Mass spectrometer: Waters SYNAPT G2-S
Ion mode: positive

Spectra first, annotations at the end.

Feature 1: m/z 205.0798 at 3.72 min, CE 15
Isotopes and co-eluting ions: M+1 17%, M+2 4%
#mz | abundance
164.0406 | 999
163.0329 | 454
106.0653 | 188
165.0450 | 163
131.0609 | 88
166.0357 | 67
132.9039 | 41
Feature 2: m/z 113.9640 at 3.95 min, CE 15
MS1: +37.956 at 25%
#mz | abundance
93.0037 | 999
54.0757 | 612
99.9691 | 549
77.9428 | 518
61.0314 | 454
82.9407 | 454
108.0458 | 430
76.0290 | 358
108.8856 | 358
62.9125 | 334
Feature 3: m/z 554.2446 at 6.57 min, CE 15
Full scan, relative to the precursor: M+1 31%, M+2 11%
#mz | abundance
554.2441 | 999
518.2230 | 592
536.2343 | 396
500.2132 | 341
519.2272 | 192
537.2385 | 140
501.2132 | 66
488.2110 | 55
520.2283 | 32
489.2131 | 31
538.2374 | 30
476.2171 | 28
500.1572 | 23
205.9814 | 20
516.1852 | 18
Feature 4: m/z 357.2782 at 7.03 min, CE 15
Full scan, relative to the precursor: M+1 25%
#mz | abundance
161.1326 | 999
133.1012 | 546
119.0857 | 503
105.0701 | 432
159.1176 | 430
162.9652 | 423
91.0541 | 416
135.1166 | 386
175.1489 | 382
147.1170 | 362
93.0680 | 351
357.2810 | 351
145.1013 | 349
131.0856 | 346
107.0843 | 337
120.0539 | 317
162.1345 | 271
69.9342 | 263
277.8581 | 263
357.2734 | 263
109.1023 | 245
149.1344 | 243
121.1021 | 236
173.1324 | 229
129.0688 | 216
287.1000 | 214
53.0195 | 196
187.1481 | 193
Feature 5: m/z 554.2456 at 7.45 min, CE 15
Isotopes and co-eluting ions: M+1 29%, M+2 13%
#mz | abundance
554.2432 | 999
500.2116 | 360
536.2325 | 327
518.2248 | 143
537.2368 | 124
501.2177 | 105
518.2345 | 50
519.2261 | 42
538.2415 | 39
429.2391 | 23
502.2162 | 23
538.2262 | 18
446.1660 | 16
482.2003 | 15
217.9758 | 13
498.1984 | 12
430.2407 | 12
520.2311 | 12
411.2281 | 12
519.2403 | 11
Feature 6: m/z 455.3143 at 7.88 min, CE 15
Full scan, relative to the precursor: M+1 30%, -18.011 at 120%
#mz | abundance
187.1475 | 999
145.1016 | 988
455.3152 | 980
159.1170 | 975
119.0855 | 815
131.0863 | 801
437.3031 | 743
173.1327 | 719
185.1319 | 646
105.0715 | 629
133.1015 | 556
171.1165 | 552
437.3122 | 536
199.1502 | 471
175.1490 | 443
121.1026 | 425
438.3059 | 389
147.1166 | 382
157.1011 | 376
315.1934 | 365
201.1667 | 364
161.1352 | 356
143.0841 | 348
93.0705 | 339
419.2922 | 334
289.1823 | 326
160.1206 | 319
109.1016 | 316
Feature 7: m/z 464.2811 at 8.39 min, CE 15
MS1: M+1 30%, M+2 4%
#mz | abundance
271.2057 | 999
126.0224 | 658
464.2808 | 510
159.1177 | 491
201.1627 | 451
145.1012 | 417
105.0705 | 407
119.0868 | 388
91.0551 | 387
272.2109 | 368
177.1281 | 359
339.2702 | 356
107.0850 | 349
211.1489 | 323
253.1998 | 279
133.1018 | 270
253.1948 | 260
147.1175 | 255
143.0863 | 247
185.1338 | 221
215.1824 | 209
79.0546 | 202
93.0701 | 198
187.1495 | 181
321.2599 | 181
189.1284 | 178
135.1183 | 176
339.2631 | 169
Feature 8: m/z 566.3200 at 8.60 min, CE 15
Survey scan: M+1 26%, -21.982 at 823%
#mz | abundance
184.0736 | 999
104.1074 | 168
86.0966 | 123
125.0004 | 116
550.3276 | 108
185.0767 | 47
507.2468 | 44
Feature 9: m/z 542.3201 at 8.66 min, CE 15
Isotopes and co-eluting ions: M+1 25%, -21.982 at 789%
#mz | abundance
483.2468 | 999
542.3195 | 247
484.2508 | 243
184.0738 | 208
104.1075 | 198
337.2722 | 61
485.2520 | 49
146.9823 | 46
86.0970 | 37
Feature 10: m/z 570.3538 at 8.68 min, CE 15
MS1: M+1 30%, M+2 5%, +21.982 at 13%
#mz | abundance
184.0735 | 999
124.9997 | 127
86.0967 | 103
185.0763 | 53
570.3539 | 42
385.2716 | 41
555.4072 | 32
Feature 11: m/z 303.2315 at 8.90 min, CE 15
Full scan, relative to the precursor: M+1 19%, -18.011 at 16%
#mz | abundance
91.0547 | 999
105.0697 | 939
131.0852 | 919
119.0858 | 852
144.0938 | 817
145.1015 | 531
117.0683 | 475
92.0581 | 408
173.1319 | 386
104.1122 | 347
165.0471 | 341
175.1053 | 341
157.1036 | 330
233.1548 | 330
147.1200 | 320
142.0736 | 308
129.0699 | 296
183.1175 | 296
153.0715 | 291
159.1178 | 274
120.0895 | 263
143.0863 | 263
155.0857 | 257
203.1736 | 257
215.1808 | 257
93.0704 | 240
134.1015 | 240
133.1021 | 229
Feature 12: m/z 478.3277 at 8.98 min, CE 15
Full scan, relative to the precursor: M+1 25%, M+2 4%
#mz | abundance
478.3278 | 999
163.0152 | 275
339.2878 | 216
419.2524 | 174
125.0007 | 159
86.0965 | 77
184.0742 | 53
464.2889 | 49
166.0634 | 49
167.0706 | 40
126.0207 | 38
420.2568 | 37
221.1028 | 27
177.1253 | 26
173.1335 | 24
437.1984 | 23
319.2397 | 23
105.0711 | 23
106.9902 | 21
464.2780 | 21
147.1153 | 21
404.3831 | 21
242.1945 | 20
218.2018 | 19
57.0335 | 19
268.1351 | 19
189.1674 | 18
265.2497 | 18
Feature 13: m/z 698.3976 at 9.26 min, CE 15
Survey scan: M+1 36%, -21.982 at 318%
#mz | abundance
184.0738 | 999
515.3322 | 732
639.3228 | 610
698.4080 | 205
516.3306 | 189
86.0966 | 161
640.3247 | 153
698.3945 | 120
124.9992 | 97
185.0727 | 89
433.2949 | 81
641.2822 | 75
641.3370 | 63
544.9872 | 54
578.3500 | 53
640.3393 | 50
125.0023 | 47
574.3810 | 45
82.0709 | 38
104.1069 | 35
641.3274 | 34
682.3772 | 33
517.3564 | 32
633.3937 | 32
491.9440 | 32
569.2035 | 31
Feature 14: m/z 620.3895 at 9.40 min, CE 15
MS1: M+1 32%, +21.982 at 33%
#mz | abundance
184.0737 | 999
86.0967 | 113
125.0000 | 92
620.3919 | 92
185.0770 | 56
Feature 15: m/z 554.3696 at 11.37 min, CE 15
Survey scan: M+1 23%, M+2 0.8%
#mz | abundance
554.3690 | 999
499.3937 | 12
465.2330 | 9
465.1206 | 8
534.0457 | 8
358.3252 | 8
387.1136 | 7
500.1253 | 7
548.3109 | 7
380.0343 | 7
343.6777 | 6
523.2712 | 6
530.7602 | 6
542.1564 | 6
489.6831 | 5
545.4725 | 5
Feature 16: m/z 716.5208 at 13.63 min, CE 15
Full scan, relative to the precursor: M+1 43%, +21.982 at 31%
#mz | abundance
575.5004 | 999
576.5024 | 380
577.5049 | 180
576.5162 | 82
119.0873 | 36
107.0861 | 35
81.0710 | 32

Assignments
1 (205.0798): C11H13N2S+; most likely C11H12N2S as [M+H]+. No structure assigned.
Peak assignments: 106.0653: C7H8N+ (loss of C4H5NS); 131.0609: C8H7N2+ (loss of C3H6S); 163.0329: C8H7N2S+ (loss of C3H6); 164.0406: C8H8N2S+•
Chance of each structure for C11H12N2S [M+H]+: 6-methyl-2-prop-2-enylsulfanyl-1H-benzimidazole, C=CCSc1nc2ccc(C)cc2[nH]1: 38%; 4-methyl-2-prop-2-enylsulfanyl-1H-benzimidazole, C=CCSc1nc2c(C)cccc2[nH]1: 4%; other: 58%
2 (113.9640): Unknown.
3 (554.2446): Formula C30H33F2N3O5 ([M+H]+), rings plus double bonds: 15. No structure assigned.
Peak assignments: 518.2230: C30H31FN2O5+•; 536.2343: C30H32F2N3O4+ (loss of H2O); 554.2441: precursor
4 (357.2782): The ion is C24H37O2+.
Peak assignments: 91.0541: C7H7+; 105.0701: C8H9+; 109.1023: C8H13+; 119.0857: C9H11+; 121.1021: C9H13+; 131.0856: C10H11+; 133.1012: C10H13+; 135.1166: C10H15+; 145.1013: C11H13+; 147.1170: C11H15+; 159.1176: C12H15+; 161.1326: C12H17+; 173.1324: C13H17+; 175.1489: C13H19+; 187.1481: C14H19+; 357.2810: precursor
5 (554.2456): Ion C27H34FN7O3P+; neutral C27H33FN7O3P, RDBE 15; structure open.
Peak assignments: 502.2162: C23H30FN7O3P+ (loss of C4H4); 554.2432: precursor
6 (455.3143): The ion is C29H43O4+.
Peak assignments: 93.0705: C7H9+; 109.1016: C8H13+; 119.0855: C9H11+; 131.0863: C10H11+; 133.1015: C10H13+; 145.1016: C11H13+; 147.1166: C11H15+; 157.1011: C12H13+; 159.1170: C12H15+; 171.1165: C13H15+; 173.1327: C13H17+; 175.1490: C13H19+; 185.1319: C14H17+; 187.1475: C14H19+; 289.1823: C18H25O3+; 455.3152: precursor
7 (464.2811): The ion is C26H42NO4S+. Likely class: Steroids and steroid derivatives.
Peak assignments: 79.0546: C6H7+; 91.0551: C7H7+; 93.0701: C7H9+; 105.0705: C8H9+; 107.0850: C8H11+; 119.0868: C9H11+; 126.0224: C2H8NO3S+; 133.1018: C10H13+; 143.0863: C11H11+; 145.1012: C11H13+; 147.1175: C11H15+; 159.1177: C12H15+; 177.1281: C12H17O+; 185.1338: C14H17+; 187.1495: C14H19+; 189.1284: C13H17O+; 211.1489: C16H19+; 215.1824: C13H27S+; 253.1948: C19H25+; 253.1998: C16H29S+; 271.2057: C19H27O+; 339.2702: C24H35O+; 464.2808: precursor
Chance of each structure: CC(CCC(=O)NCCS(=O)(=O)O)C1CCC2C3CCC4CC(=O)CCC4(C)C3CCC12C as [M+H-H2O]+ (in silico): 7%; Taurodeoxycholic acid, CC(CCC(=O)NCCS(=O)(=O)O)C1CCC2C3CCC4CC(O)CCC4(C)C3CC(O)C12C as [M+H-2H2O]+: 4%; other: 89%
8 (566.3200): The ion is C28H50NNaO7P+. Likely class: Glycerophospholipids. Another ion of the same compound would help confirm this.
Peak assignments: 86.0966: C5H12N+; 104.1074: C5H14NO+; 507.2468: C25H41NaO7P+ (loss of C3H9N)
9 (542.3201): C26H50NNaO7P+; most likely C26H50NO7P as [M+Na]+. No structure assigned. Likely class: Glycerophospholipids.
Peak assignments: 104.1075: C5H14NO+; 146.9823: C2H5NaO4P+; 337.2722: C19H38NaO3+; 483.2468: C23H41NaO7P+ (loss of C3H9N); 542.3195: precursor
10 (570.3538): The ion is C30H53NO7P+. Likely class: Glycerophospholipids.
Peak assignments: 86.0967: C5H12N+; 124.9997: C2H6O4P+; 184.0735: C5H15NO4P+; 385.2716: C18H42O6P+; 570.3539: precursor
11 (303.2315): The ion is C20H31O2+.
Peak assignments: 91.0547: C7H7+; 93.0704: C7H9+; 105.0697: C8H9+; 119.0858: C9H11+; 129.0699: C10H9+; 131.0852: C10H11+; 133.1021: C10H13+; 143.0863: C11H11+; 144.0938: C11H12+•; 145.1015: C11H13+; 155.0857: C12H11+; 159.1178: C12H15+; 173.1319: C13H17+; 215.1808: C16H23+ (loss of C4H8O2); 233.1548: C15H21O2+ (loss of C5H10)
12 (478.3277): The ion is C24H49NO6P+. Likely class: Glycerophospholipids.
Peak assignments: 57.0335: C3H5O+; 86.0965: C5H12N+; 105.0711: C8H9+; 106.9902: C2H4O3P+; 125.0007: C2H6O4P+; 163.0152: C5H8O4P+; 166.0634: C5H13NO3P+; 167.0706: C9H11O3+; 173.1335: C13H17+; 184.0742: C5H15NO4P+; 319.2397: C17H36O3P+; 478.3278: precursor
13 (698.3976): The ion is C34H62NNaO10P+. Likely class: Glycerophospholipids.
Peak assignments: 86.0966: C5H12N+; 515.3322: C31H48O4P+; 698.3945: precursor; 698.4080: precursor
14 (620.3895): The ion is C31H59NO9P+. Likely class: Glycerophospholipids.
Peak assignments: 86.0967: C5H12N+; 125.0000: C2H6O4P+; 184.0737: C5H15NO4P+; 620.3919: precursor
15 (554.3696): No annotation.
16 (716.5208): Fragments are those of a phosphatidylethanolamine. Mass fits PE 34:2, C39H74NO8P, as [M+H]+.
Peak assignments: 576.5162: C33H71NO4P+
